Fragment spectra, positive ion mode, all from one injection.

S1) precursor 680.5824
strong (>30%): 383.3163 [C23H43O4+] 95.0857 [C7H11+] 81.0701 [C6H9+] 71.0859 [C5H11+] 57.0704 [C4H9+]
medium (5-30%): 435.3464 [C27H47O4+] 384.3195 109.1012 [C8H13+] 99.0805 [C6H11O+] 67.0547 [C5H7+]
-> Likely formula C41H74O6 ([M+NH4]+, ion C41H78NO6+). It comes off at 394 s.

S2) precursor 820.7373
strong (>30%): 184.0735 [C9H12O4+•] 109.1013 [C8H13+] 95.0856 [C7H11+] 85.1013 [C6H13+] 83.0857 [C6H11+] 81.0701 [C6H9+] 71.0859 [C5H11+] 69.0702 [C5H9+] 67.0546 [C5H7+] 57.0704 [C4H9+]
-> Formula only (level 4): C51H94O6, [M+NH4]+. It comes off at 404 s.

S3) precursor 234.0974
strong (>30%): 188.0918 [C8H14NO4+ loss of CH2O2] 73.0288 [C3H5O2+]
medium (5-30%): 234.0972 [C9H16NO6+ precursor] 217.0972
weak (<5%): 215.0821 116.0706
-> The ion is C9H16NO6+. Likely class: Carboxylic acids and derivatives. It comes off at 396 s.
Chance of each structure for C9H15NO6 [M+H]+: 0.42 2-[bis(2-formyloxyethyl)amino]ethyl formate, O=COCCN(CCOC=O)CCOC=O; 0.05 3-[bis(2-formyloxyethyl)amino]propanoic acid, O=COCCN(CCOC=O)CCC(=O)O; 0.04 3-[bis(2-carboxyethyl)amino]propanoic acid, O=C(O)CCN(CCC(=O)O)CCC(=O)O; 0.49 none of these

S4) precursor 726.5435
strong (>30%): 337.2737 [C21H37O3+] 109.1012 [C8H13+] 95.0856 [C7H11+] 81.0701 [C6H9+] 69.0702 [C5H9+] 67.0546 [C5H7+]
medium (5-30%): 339.2898 [C21H39O3+] 121.1012 [C9H13+] 83.0857 [C6H11+] 79.0544 [C6H7+]
-> The ion is C41H77NO7P+. Likely class: Glycerophospholipids. It comes off at 405 s.

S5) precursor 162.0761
strong (>30%): 116.0707 [C5H10NO2+ loss of CH2O2] 73.0287 [C3H5O2+ loss of C3H7NO2]
medium (5-30%): 162.0760 [C6H12NO4+ precursor] 144.0657 [C6H10NO3+ loss of H2O] 134.0812 [C5H12NO3+ loss of CO] 97.0284 [C5H5O2+ loss of CH7NO2] 96.0444 [C5H6NO+ loss of CH6O3] 85.0286 [C4H5O2+ loss of C2H7NO2] 70.0655 [C4H8N+ loss of C2H4O4] 61.0289 [C2H5O2+]
-> The ion is C6H12NO4+. It comes off at 392 s.

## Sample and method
Species: Homo sapiens
MS platform: Q Exactive
Run details: material: human milk
Tags: Human milk, Breastmilk
